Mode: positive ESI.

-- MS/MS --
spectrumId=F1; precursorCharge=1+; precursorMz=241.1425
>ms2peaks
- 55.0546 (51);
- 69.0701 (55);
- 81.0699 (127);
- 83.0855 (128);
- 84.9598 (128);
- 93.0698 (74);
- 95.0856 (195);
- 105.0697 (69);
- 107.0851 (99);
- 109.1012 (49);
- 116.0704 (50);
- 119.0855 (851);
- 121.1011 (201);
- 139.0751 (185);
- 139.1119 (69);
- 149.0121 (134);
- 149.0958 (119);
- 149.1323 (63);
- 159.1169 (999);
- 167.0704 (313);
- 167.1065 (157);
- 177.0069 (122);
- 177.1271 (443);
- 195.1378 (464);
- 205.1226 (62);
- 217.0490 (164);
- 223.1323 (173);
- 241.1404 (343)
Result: Ion C13H21O4+, likely [M+H]+ of C13H20O4; structure open. (p = 0.79). Retention time: 3.6 min.
Peak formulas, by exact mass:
223.1323 = C13H19O3+ loss of H2O
205.1226 = C13H17O2+ loss of 2 H2O
195.1378 = C12H19O2+ loss of CH2O2
177.1271 = C12H17O+ loss of CH2O2 + H2O
167.1065 = C10H15O2+ loss of C3H6O2
167.0704 = C9H11O3+ loss of C4H10O
159.1169 = C12H15+ loss of CH6O4
149.1323 = C11H17+ loss of C2H4O4
149.0958 = C10H13O+ loss of C3H8O3
139.1119 = C9H15O+
139.0751 = C8H11O2+
121.1011 = C9H13+
119.0855 = C9H11+
109.1012 = C8H13+
107.0851 = C8H11+
105.0697 = C8H9+
95.0856 = C7H11+
93.0698 = C7H9+
83.0855 = C6H11+
81.0699 = C6H9+
69.0701 = C5H9+
55.0546 = C4H7+

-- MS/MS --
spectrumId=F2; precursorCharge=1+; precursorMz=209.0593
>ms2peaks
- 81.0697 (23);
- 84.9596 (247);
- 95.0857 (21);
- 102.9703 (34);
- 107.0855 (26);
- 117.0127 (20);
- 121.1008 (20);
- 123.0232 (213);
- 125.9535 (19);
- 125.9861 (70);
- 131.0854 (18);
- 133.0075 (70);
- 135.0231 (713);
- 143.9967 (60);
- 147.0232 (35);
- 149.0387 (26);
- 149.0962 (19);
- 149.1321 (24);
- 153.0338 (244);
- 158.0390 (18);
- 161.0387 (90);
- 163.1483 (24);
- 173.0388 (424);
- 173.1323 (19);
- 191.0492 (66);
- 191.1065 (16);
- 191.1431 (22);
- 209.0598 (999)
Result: Not annotated. Retention time: 3.6 min.

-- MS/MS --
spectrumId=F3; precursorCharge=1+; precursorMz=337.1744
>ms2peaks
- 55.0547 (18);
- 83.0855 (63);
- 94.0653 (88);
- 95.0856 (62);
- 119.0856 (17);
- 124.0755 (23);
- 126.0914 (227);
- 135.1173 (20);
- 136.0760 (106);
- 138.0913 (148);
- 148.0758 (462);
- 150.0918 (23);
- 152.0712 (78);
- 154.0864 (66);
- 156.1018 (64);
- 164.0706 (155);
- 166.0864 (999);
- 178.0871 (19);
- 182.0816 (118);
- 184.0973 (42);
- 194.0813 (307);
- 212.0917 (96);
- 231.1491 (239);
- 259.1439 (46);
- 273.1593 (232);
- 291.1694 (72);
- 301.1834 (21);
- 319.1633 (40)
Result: Ion C17H25N2O5+, likely [M+H]+ of C17H24N2O5; structure open. (p = 0.84). Retention time: 3.7 min.
Peak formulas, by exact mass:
291.1694 = C16H23N2O3+ loss of CH2O2
273.1593 = C16H21N2O2+ loss of CH2O2 + H2O
259.1439 = C15H19N2O2+ loss of C2H6O3
231.1491 = C14H19N2O+
212.0917 = C10H14NO4+
194.0813 = C10H12NO3+
184.0973 = C9H14NO3+
182.0816 = C9H12NO3+
166.0864 = C9H12NO2+
164.0706 = C9H10NO2+
156.1018 = C8H14NO2+
154.0864 = C8H12NO2+
152.0712 = C8H10NO2+
148.0758 = C9H10NO+
138.0913 = C8H12NO+
136.0760 = C8H10NO+
126.0914 = C7H12NO+
95.0856 = C7H11+
94.0653 = C6H8N+
83.0855 = C6H11+

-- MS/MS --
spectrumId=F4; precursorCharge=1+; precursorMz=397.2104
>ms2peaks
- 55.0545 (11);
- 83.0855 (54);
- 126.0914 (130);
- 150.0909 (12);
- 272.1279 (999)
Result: Best ion formula, uncertain: C23H29N2O4+. Another ion of the same compound would help confirm this. (p = 0.67). Retention time: 3.7 min.
Peak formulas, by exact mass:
272.1279 = C16H18NO3+
126.0914 = C7H12NO+
83.0855 = C6H11+

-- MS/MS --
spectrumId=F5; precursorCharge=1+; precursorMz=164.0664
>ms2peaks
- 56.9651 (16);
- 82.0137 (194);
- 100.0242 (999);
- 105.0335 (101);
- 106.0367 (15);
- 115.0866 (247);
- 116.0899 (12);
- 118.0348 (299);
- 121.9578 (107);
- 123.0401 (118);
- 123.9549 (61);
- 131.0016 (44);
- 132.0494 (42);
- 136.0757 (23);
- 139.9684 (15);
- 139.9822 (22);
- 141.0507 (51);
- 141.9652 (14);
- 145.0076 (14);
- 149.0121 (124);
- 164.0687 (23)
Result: Unassigned. Retention time: 3.8 min.

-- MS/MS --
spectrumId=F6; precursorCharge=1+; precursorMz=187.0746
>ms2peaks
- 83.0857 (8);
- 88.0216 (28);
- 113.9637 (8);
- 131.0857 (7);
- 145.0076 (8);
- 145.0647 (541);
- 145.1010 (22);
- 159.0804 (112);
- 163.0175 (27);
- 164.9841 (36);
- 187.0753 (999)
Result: Composition C12H11O2+; not identified further. (p = 0.99). Retention time: 3.8 min.
Peak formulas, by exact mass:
187.0753 = precursor
159.0804 = C11H11O+ loss of CO
145.0647 = C10H9O+ loss of C2H2O

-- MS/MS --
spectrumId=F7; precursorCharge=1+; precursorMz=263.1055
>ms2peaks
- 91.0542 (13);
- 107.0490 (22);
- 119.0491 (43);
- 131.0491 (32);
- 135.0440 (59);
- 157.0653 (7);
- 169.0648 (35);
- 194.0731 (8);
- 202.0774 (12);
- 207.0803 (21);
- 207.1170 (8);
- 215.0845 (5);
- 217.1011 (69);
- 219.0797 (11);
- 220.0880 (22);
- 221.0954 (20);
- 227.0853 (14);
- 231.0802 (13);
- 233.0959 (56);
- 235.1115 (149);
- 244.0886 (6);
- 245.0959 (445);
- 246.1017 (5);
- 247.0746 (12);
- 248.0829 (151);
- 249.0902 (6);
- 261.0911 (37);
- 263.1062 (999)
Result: Composition C18H15O2+; not identified further. (p = 1.00). Retention time: 3.8 min.
Peak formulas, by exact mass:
263.1062 = precursor
248.0829 = C17H12O2+•
245.0959 = C18H13O+ loss of H2O
235.1115 = C17H15O+ loss of CO
233.0959 = C17H13O+ loss of CH2O
221.0954 = C16H13O+ loss of C2H2O
217.1011 = C17H13+ loss of CH2O2
207.0803 = C15H11O+ loss of C3H4O
169.0648 = C12H9O+ loss of C6H6O
135.0440 = C8H7O2+
131.0491 = C9H7O+
119.0491 = C8H7O+
107.0490 = C7H7O+

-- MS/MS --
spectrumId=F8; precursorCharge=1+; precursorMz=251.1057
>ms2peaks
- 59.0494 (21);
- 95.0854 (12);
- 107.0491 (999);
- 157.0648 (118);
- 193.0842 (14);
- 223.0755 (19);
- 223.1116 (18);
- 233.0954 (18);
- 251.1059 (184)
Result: Composition C17H15O2+; not identified further. (p = 0.99). Retention time: 3.8 min.
Peak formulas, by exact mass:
251.1059 = precursor
157.0648 = C11H9O+ loss of C6H6O
107.0491 = C7H7O+

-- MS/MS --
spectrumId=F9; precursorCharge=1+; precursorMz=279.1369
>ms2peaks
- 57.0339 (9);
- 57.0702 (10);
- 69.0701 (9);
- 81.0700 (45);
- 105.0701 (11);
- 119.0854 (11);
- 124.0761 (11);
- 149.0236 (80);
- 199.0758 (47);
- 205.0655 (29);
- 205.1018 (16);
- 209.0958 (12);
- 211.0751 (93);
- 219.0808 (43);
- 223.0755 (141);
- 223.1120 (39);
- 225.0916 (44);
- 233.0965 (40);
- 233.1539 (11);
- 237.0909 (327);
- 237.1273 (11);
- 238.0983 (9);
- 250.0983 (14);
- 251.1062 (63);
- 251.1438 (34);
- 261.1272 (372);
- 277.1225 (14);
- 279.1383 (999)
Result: Composition C19H19O2+; not identified further. (p = 1.00). Retention time: 4.0 min.
Peak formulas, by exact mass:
279.1383 = precursor
261.1272 = C19H17O+ loss of H2O
251.1438 = C18H19O+ loss of CO
251.1062 = C17H15O2+ loss of C2H4
237.0909 = C16H13O2+ loss of C3H6
233.0965 = C17H13O+ loss of C2H6O
225.0916 = C15H13O2+ loss of C4H6
223.1120 = C16H15O+ loss of C3H4O
223.0755 = C15H11O2+ loss of C4H8
219.0808 = C16H11O+ loss of C3H8O
211.0751 = C14H11O2+ loss of C5H8
205.1018 = C16H13+ loss of C3H6O2
205.0655 = C15H9O+ loss of C4H10O
199.0758 = C13H11O2+ loss of C6H8
81.0700 = C6H9+

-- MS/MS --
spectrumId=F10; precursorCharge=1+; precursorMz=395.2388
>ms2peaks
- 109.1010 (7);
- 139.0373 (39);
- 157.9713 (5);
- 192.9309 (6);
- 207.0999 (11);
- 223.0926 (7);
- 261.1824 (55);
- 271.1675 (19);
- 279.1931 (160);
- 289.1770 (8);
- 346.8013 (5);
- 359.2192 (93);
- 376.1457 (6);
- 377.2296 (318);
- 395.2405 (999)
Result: Ion C20H36NaO6+, likely [M+Na]+ of C20H36O6; structure open. (p = 0.97). Retention time: 4.2 min.
Peak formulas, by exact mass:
395.2405 = precursor
377.2296 = C20H34NaO5+ loss of H2O
279.1931 = C15H28NaO3+
261.1824 = C15H26NaO2+
139.0373 = C5H8NaO3+

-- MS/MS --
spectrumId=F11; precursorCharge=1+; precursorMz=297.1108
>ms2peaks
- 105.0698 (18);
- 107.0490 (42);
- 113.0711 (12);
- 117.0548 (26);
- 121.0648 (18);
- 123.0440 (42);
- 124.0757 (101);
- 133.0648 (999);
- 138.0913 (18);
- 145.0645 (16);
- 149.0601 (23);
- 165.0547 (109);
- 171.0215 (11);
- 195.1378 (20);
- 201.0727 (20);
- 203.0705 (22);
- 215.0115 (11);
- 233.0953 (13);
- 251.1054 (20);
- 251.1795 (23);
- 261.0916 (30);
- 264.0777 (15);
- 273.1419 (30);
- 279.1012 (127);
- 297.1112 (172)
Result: Level 3: related to the [M+H-H2O]+ ion of Enterolactone, O=C1OCC(Cc2cccc(O)c2)C1Cc1cccc(O)c1, with +O (+15.9949 Da). Ion formula C18H17O4+. Reads as an extra oxygen (hydroxylated or oxidized form). The formula is firmer than the structure. Retention time: 4.2 min.
Peak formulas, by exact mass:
297.1112 = precursor
279.1012 = C18H15O3+ loss of H2O
261.0916 = C18H13O2+ loss of 2 H2O
233.0953 = C17H13O+ loss of CH2O2 + H2O
165.0547 = C9H9O3+
149.0601 = C9H9O2+
145.0645 = C10H9O+
133.0648 = C9H9O+
123.0440 = C7H7O2+
121.0648 = C8H9O+
107.0490 = C7H7O+
105.0698 = C8H9+

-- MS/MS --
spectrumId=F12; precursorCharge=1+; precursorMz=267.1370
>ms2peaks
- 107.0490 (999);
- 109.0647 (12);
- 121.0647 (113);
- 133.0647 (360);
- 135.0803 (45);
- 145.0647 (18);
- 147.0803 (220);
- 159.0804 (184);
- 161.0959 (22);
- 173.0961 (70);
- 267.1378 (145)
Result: Composition C18H19O2+; not identified further. (p = 1.00). Retention time: 4.2 min.
Peak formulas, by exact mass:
267.1378 = precursor
173.0961 = C12H13O+ loss of C6H6O
159.0804 = C11H11O+
147.0803 = C10H11O+
135.0803 = C9H11O+
133.0647 = C9H9O+
121.0647 = C8H9O+
107.0490 = C7H7O+

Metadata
Source: Mandrillus sphinx
MS platform: Q Exactive
Sample: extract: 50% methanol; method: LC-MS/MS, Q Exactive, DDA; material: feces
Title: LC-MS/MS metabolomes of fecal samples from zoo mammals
